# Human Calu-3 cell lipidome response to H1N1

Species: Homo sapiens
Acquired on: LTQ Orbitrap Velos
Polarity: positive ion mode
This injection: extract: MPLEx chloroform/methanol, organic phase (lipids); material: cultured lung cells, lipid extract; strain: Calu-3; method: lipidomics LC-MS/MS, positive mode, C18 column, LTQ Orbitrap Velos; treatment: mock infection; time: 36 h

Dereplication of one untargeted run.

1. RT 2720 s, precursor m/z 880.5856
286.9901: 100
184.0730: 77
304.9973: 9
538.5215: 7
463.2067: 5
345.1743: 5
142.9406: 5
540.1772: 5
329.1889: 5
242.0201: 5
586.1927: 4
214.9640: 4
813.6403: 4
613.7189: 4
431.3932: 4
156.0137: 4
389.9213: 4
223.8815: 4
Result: Level 3: PC 44:11 | C52H82NO8P | [M+H]+.
Annotated peaks: 538.5215 C34H68NO3+ | 463.2067 C35H27O+ | 184.0730 C5H15NO4P+

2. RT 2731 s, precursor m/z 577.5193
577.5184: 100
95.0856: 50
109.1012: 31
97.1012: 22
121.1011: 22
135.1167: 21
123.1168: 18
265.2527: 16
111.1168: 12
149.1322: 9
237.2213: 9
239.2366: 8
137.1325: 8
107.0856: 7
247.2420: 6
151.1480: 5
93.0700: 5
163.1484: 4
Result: The ion is C37H69O4+. Class: Glycerolipids.
Annotated peaks: 577.5184 C37H69O4+ (precursor) | 265.2527 C18H33O+ | 247.2420 C18H31+ | 239.2366 C16H31O+ | 237.2213 C16H29O+ | 163.1484 C12H19+ | 151.1480 C11H19+ | 149.1322 C11H17+ | 137.1325 C10H17+ | 135.1167 C10H15+ | 123.1168 C9H15+ | 121.1011 C9H13+ | 111.1168 C8H15+ | 109.1012 C8H13+ | 107.0856 C8H11+ | 97.1012 C7H13+ | 95.0856 C7H11+ | 93.0700 C7H9+

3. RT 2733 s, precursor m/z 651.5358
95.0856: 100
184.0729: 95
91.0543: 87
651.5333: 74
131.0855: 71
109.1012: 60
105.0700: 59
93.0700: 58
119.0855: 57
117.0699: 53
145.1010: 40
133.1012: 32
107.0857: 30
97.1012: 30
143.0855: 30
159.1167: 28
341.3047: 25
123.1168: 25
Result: Formula only (level 4): ion C43H71O4+; adduct uncertain.
Annotated peaks: 651.5333 C43H71O4+ (precursor) | 341.3047 C21H41O3+ | 184.0729 C9H12O4+• | 159.1167 C12H15+ | 145.1010 C11H13+ | 143.0855 C11H11+ | 133.1012 C10H13+ | 131.0855 C10H11+ | 123.1168 C9H15+ | 119.0855 C9H11+ | 117.0699 C9H9+ | 109.1012 C8H13+ | 107.0857 C8H11+ | 105.0700 C8H9+ | 97.1012 C7H13+ | 95.0856 C7H11+ | 93.0700 C7H9+ | 91.0543 C7H7+

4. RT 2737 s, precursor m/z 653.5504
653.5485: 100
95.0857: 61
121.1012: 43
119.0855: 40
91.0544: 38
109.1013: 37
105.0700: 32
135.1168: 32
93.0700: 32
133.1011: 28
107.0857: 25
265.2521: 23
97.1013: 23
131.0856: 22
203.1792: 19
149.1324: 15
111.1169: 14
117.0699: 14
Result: The ion is C43H73O4+. Class: Glycerolipids.
Annotated peaks: 653.5485 C43H73O4+ (precursor) | 265.2521 C18H33O+ | 203.1792 C15H23+ | 149.1324 C11H17+ | 135.1168 C10H15+ | 133.1011 C10H13+ | 131.0856 C10H11+ | 121.1012 C9H13+ | 119.0855 C9H11+ | 117.0699 C9H9+ | 111.1169 C8H15+ | 109.1013 C8H13+ | 107.0857 C8H11+ | 105.0700 C8H9+ | 97.1013 C7H13+ | 95.0857 C7H11+ | 93.0700 C7H9+ | 91.0544 C7H7+

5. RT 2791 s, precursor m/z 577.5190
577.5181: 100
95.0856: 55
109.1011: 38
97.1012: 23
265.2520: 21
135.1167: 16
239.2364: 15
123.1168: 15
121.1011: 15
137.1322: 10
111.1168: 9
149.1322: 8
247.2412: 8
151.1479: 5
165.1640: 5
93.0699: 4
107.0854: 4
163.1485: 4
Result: The ion is C37H69O4+. Class: Glycerolipids.
Annotated peaks: 577.5181 C37H69O4+ (precursor) | 265.2520 C18H33O+ | 247.2412 C18H31+ | 239.2364 C16H31O+ | 165.1640 C12H21+ | 163.1485 C12H19+ | 151.1479 C11H19+ | 149.1322 C11H17+ | 137.1322 C10H17+ | 135.1167 C10H15+ | 123.1168 C9H15+ | 121.1011 C9H13+ | 111.1168 C8H15+ | 109.1011 C8H13+ | 107.0854 C8H11+ | 97.1012 C7H13+ | 95.0856 C7H11+ | 93.0699 C7H9+

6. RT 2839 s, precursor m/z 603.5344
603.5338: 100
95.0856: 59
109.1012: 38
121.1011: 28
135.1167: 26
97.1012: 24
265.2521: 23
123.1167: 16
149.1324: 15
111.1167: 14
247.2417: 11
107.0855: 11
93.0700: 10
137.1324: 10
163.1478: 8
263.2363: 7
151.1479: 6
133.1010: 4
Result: Ion C39H71O4+, likely [M+H-H2O]+ of C39H72O5; structure open. Class: Glycerolipids.
Annotated peaks: 603.5338 C39H71O4+ (precursor) | 265.2521 C18H33O+ | 263.2363 C18H31O+ | 247.2417 C18H31+ | 163.1478 C12H19+ | 151.1479 C11H19+ | 149.1324 C11H17+ | 137.1324 C10H17+ | 135.1167 C10H15+ | 133.1010 C10H13+ | 123.1167 C9H15+ | 121.1011 C9H13+ | 111.1167 C8H15+ | 109.1012 C8H13+ | 107.0855 C8H11+ | 97.1012 C7H13+ | 95.0856 C7H11+ | 93.0700 C7H9+

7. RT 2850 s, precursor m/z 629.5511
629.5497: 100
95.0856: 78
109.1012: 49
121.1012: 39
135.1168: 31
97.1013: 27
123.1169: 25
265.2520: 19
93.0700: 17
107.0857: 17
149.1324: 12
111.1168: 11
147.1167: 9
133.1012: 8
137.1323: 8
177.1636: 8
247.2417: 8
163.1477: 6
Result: Ion formula probably C41H73O4+.
Annotated peaks: 629.5497 C41H73O4+ (precursor) | 265.2520 C18H33O+ | 247.2417 C18H31+ | 177.1636 C13H21+ | 163.1477 C12H19+ | 149.1324 C11H17+ | 147.1167 C11H15+ | 137.1323 C10H17+ | 135.1168 C10H15+ | 133.1012 C10H13+ | 123.1169 C9H15+ | 121.1012 C9H13+ | 111.1168 C8H15+ | 109.1012 C8H13+ | 107.0857 C8H11+ | 97.1013 C7H13+ | 95.0856 C7H11+ | 93.0700 C7H9+

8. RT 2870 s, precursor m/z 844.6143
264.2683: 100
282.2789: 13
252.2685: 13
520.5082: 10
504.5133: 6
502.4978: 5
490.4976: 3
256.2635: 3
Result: Ion C46H86NO12+, likely [M+H-H2O]+ of C46H87NO13; structure open.
Annotated peaks: 520.5082 C34H66NO2+ | 504.5133 C34H66NO+ | 502.4978 C34H64NO+ | 282.2789 C18H36NO+ | 264.2683 C18H34N+ | 252.2685 C17H34N+

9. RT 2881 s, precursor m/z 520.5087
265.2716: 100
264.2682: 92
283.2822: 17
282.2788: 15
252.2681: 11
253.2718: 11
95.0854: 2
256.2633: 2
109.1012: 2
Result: Head-group and chain ions give ceramide: Cer 18:1;O2/16:0, C34H67NO3, [M+H-H2O]+.
Annotated peaks: 282.2788 C18H36NO+ | 264.2682 C18H34N+ | 252.2681 C17H34N+

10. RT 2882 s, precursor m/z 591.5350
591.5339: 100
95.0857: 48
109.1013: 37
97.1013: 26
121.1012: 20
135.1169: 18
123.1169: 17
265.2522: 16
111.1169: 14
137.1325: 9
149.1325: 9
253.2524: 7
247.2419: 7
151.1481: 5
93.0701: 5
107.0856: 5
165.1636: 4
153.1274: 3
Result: The ion is C38H71O4+. Class: Glycerolipids.
Annotated peaks: 591.5339 C38H71O4+ (precursor) | 265.2522 C18H33O+ | 253.2524 C17H33O+ | 247.2419 C18H31+ | 165.1636 C12H21+ | 153.1274 C10H17O+ | 151.1481 C11H19+ | 149.1325 C11H17+ | 137.1325 C10H17+ | 135.1169 C10H15+ | 123.1169 C9H15+ | 121.1012 C9H13+ | 111.1169 C8H15+ | 109.1013 C8H13+ | 107.0856 C8H11+ | 97.1013 C7H13+ | 95.0857 C7H11+ | 93.0701 C7H9+

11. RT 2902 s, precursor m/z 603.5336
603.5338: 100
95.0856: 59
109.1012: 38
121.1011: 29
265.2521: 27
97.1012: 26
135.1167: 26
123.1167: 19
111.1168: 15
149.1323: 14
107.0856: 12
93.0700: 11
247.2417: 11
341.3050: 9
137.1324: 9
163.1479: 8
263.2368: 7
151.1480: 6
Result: Ion C39H71O4+, likely [M+H-H2O]+ of C39H72O5; structure open.
Annotated peaks: 603.5338 C39H71O4+ (precursor) | 341.3050 C21H41O3+ | 265.2521 C18H33O+ | 263.2368 C18H31O+ | 247.2417 C18H31+ | 163.1479 C12H19+ | 151.1480 C11H19+ | 149.1323 C11H17+ | 137.1324 C10H17+ | 135.1167 C10H15+ | 123.1167 C9H15+ | 121.1011 C9H13+ | 111.1168 C8H15+ | 109.1012 C8H13+ | 107.0856 C8H11+ | 97.1012 C7H13+ | 95.0856 C7H11+ | 93.0700 C7H9+

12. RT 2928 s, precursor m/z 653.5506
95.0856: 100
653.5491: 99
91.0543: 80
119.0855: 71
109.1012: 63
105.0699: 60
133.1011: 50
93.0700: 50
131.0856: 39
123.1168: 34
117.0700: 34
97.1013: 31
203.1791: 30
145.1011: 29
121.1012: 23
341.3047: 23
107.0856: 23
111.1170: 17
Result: The ion is C43H73O4+. Class: Glycerolipids.
Annotated peaks: 653.5491 C43H73O4+ (precursor) | 341.3047 C21H41O3+ | 203.1791 C15H23+ | 145.1011 C11H13+ | 133.1011 C10H13+ | 131.0856 C10H11+ | 123.1168 C9H15+ | 121.1012 C9H13+ | 119.0855 C9H11+ | 117.0700 C9H9+ | 111.1170 C8H15+ | 109.1012 C8H13+ | 107.0856 C8H11+ | 105.0699 C8H9+ | 97.1013 C7H13+ | 95.0856 C7H11+ | 93.0700 C7H9+ | 91.0543 C7H7+

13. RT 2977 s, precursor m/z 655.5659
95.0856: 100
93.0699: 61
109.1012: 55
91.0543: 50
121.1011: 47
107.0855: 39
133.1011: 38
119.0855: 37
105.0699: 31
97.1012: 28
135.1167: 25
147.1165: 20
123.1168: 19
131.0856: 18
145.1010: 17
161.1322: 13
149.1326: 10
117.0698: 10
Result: Ion C43H75O4+, likely [M+H-H2O]+ of C43H76O5; structure open. Class: Glycerolipids.
Annotated peaks: 161.1322 C12H17+ | 149.1326 C11H17+ | 147.1165 C11H15+ | 145.1010 C11H13+ | 135.1167 C10H15+ | 133.1011 C10H13+ | 131.0856 C10H11+ | 123.1168 C9H15+ | 121.1011 C9H13+ | 119.0855 C9H11+ | 117.0698 C9H9+ | 109.1012 C8H13+ | 107.0855 C8H11+ | 105.0699 C8H9+ | 97.1012 C7H13+ | 95.0856 C7H11+ | 93.0699 C7H9+ | 91.0543 C7H7+

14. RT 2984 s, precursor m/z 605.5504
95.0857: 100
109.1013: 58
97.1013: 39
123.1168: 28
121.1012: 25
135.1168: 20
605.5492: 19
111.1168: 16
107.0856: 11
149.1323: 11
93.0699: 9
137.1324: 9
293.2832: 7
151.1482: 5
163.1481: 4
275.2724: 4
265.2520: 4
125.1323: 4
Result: Ion C39H73O4+, likely [M+H-H2O]+ of C39H74O5; structure open. Class: Glycerolipids.
Annotated peaks: 605.5492 C39H73O4+ (precursor) | 293.2832 C20H37O+ | 163.1481 C12H19+ | 151.1482 C11H19+ | 149.1323 C11H17+ | 137.1324 C10H17+ | 135.1168 C10H15+ | 123.1168 C9H15+ | 121.1012 C9H13+ | 111.1168 C8H15+ | 109.1013 C8H13+ | 107.0856 C8H11+ | 97.1013 C7H13+ | 95.0857 C7H11+ | 93.0699 C7H9+

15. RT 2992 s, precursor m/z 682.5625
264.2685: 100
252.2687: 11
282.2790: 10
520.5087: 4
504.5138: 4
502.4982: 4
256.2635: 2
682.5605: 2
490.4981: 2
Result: Ion C40H76NO7+, likely [M+H-H2O]+ of C40H77NO8; structure open. Class: Sphingolipids.
Annotated peaks: 682.5605 C40H76NO7+ (precursor) | 520.5087 C34H66NO2+ | 504.5138 C34H66NO+ | 282.2790 C18H36NO+ | 264.2685 C18H34N+ | 252.2687 C17H34N+

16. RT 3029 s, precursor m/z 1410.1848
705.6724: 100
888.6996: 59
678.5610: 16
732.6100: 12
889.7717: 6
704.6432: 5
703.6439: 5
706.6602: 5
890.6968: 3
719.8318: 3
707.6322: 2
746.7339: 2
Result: No confident match or formula.

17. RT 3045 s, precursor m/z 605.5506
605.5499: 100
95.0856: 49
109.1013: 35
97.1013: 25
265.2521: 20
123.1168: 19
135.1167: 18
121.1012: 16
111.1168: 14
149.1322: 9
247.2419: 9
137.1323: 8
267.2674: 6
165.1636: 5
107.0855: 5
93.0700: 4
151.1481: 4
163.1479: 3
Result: Ion C39H73O4+, likely [M+H-H2O]+ of C39H74O5; structure open.
Annotated peaks: 605.5499 C39H73O4+ (precursor) | 267.2674 C18H35O+ | 265.2521 C18H33O+ | 247.2419 C18H31+ | 165.1636 C12H21+ | 163.1479 C12H19+ | 151.1481 C11H19+ | 149.1322 C11H17+ | 137.1323 C10H17+ | 135.1167 C10H15+ | 123.1168 C9H15+ | 121.1012 C9H13+ | 111.1168 C8H15+ | 109.1013 C8H13+ | 107.0855 C8H11+ | 97.1013 C7H13+ | 95.0856 C7H11+ | 93.0700 C7H9+

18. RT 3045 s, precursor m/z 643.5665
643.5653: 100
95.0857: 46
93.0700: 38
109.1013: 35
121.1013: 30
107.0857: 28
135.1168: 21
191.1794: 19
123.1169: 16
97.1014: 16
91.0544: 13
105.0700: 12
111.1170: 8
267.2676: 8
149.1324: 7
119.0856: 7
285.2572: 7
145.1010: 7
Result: Ion formula probably C42H75O4+.
Annotated peaks: 643.5653 C42H75O4+ (precursor) | 285.2572 C21H33+ | 267.2676 C18H35O+ | 191.1794 C14H23+ | 149.1324 C11H17+ | 145.1010 C11H13+ | 135.1168 C10H15+ | 123.1169 C9H15+ | 121.1013 C9H13+ | 119.0856 C9H11+ | 111.1170 C8H15+ | 109.1013 C8H13+ | 107.0857 C8H11+ | 105.0700 C8H9+ | 97.1014 C7H13+ | 95.0857 C7H11+ | 93.0700 C7H9+ | 91.0544 C7H7+

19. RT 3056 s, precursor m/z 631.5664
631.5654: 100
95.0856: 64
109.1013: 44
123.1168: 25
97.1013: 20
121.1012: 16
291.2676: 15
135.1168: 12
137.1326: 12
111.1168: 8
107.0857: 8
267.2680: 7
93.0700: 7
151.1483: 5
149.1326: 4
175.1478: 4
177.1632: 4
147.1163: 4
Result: Ion formula probably C41H75O4+.
Annotated peaks: 631.5654 C41H75O4+ (precursor) | 291.2676 C20H35O+ | 267.2680 C18H35O+ | 177.1632 C13H21+ | 175.1478 C13H19+ | 151.1483 C11H19+ | 149.1326 C11H17+ | 147.1163 C11H15+ | 137.1326 C10H17+ | 135.1168 C10H15+ | 123.1168 C9H15+ | 121.1012 C9H13+ | 111.1168 C8H15+ | 109.1013 C8H13+ | 107.0857 C8H11+ | 97.1013 C7H13+ | 95.0856 C7H11+ | 93.0700 C7H9+

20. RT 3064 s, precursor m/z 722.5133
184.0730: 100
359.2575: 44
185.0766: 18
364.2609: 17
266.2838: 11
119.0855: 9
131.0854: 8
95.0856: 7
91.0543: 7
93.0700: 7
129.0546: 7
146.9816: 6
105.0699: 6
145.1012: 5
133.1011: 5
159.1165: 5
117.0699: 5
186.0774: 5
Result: The ion is C41H73NO7P+. Class: Glycerophospholipids.
Annotated peaks: 364.2609 C18H39NO4P+ | 359.2575 C23H35O3+ | 266.2838 C18H36N+ | 184.0730 C5H15NO4P+ | 159.1165 C12H15+ | 145.1012 C11H13+ | 133.1011 C10H13+ | 131.0854 C10H11+ | 129.0546 C6H9O3+ | 119.0855 C9H11+ | 117.0699 C9H9+ | 105.0699 C8H9+ | 95.0856 C7H11+ | 93.0700 C7H9+ | 91.0543 C7H7+

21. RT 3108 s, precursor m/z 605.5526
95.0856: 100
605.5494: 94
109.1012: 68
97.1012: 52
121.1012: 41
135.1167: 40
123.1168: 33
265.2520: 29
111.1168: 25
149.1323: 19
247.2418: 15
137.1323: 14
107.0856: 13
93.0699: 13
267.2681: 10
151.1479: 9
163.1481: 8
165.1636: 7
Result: The ion is C39H73O4+. Class: Glycerolipids.
Annotated peaks: 605.5494 C39H73O4+ (precursor) | 267.2681 C18H35O+ | 265.2520 C18H33O+ | 247.2418 C18H31+ | 165.1636 C12H21+ | 163.1481 C12H19+ | 151.1479 C11H19+ | 149.1323 C11H17+ | 137.1323 C10H17+ | 135.1167 C10H15+ | 123.1168 C9H15+ | 121.1012 C9H13+ | 111.1168 C8H15+ | 109.1012 C8H13+ | 107.0856 C8H11+ | 97.1012 C7H13+ | 95.0856 C7H11+ | 93.0699 C7H9+

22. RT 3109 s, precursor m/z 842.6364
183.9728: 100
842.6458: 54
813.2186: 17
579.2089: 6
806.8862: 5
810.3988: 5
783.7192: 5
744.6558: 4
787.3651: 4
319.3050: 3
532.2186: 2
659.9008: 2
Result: No annotation.

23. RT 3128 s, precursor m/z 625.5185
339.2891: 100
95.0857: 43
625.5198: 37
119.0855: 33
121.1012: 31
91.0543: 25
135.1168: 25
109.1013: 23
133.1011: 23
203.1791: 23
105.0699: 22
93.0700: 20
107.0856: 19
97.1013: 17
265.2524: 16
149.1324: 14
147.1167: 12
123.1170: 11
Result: Ion C41H69O4+, likely [M+H-H2O]+ of C41H70O5; structure open. Class: Glycerolipids.
Annotated peaks: 625.5198 C41H69O4+ (precursor) | 339.2891 C21H39O3+ | 265.2524 C18H33O+ | 203.1791 C15H23+ | 149.1324 C11H17+ | 147.1167 C11H15+ | 135.1168 C10H15+ | 133.1011 C10H13+ | 123.1170 C9H15+ | 121.1012 C9H13+ | 119.0855 C9H11+ | 109.1013 C8H13+ | 107.0856 C8H11+ | 105.0699 C8H9+ | 97.1013 C7H13+ | 95.0857 C7H11+ | 93.0700 C7H9+ | 91.0543 C7H7+

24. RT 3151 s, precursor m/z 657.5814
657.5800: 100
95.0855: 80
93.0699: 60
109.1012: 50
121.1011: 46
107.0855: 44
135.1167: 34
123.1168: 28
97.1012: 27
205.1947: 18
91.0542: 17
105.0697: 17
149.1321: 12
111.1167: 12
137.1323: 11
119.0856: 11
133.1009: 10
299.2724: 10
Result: Ion C43H77O4+, likely [M+H-H2O]+ of C43H78O5; structure open.
Annotated peaks: 657.5800 C43H77O4+ (precursor) | 299.2724 C22H35+ | 205.1947 C15H25+ | 149.1321 C11H17+ | 137.1323 C10H17+ | 135.1167 C10H15+ | 133.1009 C10H13+ | 123.1168 C9H15+ | 121.1011 C9H13+ | 119.0856 C9H11+ | 111.1167 C8H15+ | 109.1012 C8H13+ | 107.0855 C8H11+ | 105.0697 C8H9+ | 97.1012 C7H13+ | 95.0855 C7H11+ | 93.0699 C7H9+ | 91.0542 C7H7+

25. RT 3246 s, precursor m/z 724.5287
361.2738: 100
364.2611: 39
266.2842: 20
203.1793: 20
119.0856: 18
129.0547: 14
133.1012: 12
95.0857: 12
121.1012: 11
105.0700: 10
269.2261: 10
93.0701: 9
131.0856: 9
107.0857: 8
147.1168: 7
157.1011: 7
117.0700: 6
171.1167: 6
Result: The ion is C41H75NO7P+. Class: Glycerophospholipids.
Annotated peaks: 364.2611 C18H39NO4P+ | 361.2738 C23H37O3+ | 269.2261 C20H29+ | 266.2842 C18H36N+ | 203.1793 C15H23+ | 171.1167 C13H15+ | 157.1011 C12H13+ | 147.1168 C11H15+ | 133.1012 C10H13+ | 131.0856 C10H11+ | 129.0547 C6H9O3+ | 121.1012 C9H13+ | 119.0856 C9H11+ | 117.0700 C9H9+ | 107.0857 C8H11+ | 105.0700 C8H9+ | 95.0857 C7H11+ | 93.0701 C7H9+

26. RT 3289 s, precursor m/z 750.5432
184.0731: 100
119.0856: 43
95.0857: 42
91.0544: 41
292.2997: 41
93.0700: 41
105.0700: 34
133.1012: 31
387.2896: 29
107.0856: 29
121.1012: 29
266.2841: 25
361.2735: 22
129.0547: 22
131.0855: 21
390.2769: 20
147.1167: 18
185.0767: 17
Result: Ion C43H77NO7P+, likely [M+H]+ of C43H76NO7P; structure open. Class: Glycerophospholipids.
Annotated peaks: 390.2769 C20H41NO4P+ | 387.2896 C25H39O3+ | 361.2735 C23H37O3+ | 292.2997 C20H38N+ | 266.2841 C18H36N+ | 184.0731 C5H15NO4P+ | 147.1167 C11H15+ | 133.1012 C10H13+ | 131.0855 C10H11+ | 129.0547 C6H9O3+ | 121.1012 C9H13+ | 119.0856 C9H11+ | 107.0856 C8H11+ | 105.0700 C8H9+ | 95.0857 C7H11+ | 93.0700 C7H9+ | 91.0544 C7H7+

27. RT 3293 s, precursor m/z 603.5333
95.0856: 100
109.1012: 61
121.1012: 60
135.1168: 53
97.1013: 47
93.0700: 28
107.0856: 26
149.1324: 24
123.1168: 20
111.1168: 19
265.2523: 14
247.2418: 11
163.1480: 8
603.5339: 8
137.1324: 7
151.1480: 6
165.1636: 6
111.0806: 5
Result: Ion C39H71O4+, likely [M+H-H2O]+ of C39H72O5; structure open.
Annotated peaks: 603.5339 C39H71O4+ (precursor) | 265.2523 C18H33O+ | 247.2418 C18H31+ | 165.1636 C12H21+ | 163.1480 C12H19+ | 151.1480 C11H19+ | 149.1324 C11H17+ | 137.1324 C10H17+ | 135.1168 C10H15+ | 123.1168 C9H15+ | 121.1012 C9H13+ | 111.1168 C8H15+ | 111.0806 C7H11O+ | 109.1012 C8H13+ | 107.0856 C8H11+ | 97.1013 C7H13+ | 95.0856 C7H11+ | 93.0700 C7H9+

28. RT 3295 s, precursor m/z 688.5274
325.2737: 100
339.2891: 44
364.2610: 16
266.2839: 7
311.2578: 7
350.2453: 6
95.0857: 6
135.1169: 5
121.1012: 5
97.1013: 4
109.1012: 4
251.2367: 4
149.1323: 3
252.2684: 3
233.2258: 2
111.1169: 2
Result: Ion C38H75NO7P+, likely [M+H]+ of C38H74NO7P; structure open. Class: Glycerophospholipids.
Annotated peaks: 364.2610 C18H39NO4P+ | 350.2453 C17H37NO4P+ | 339.2891 C21H39O3+ | 325.2737 C20H37O3+ | 311.2578 C19H35O3+ | 266.2839 C18H36N+ | 135.1169 C10H15+ | 121.1012 C9H13+ | 95.0857 C7H11+

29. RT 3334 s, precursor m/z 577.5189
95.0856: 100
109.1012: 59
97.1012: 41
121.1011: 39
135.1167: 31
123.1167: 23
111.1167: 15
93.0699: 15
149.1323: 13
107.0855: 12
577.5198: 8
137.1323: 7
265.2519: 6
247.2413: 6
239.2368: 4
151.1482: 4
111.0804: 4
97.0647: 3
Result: The ion is C37H69O4+. Class: Glycerolipids.
Annotated peaks: 577.5198 C37H69O4+ (precursor) | 265.2519 C18H33O+ | 247.2413 C18H31+ | 149.1323 C11H17+ | 137.1323 C10H17+ | 135.1167 C10H15+ | 123.1167 C9H15+ | 121.1011 C9H13+ | 111.1167 C8H15+ | 109.1012 C8H13+ | 107.0855 C8H11+ | 97.1012 C7H13+ | 95.0856 C7H11+ | 93.0699 C7H9+
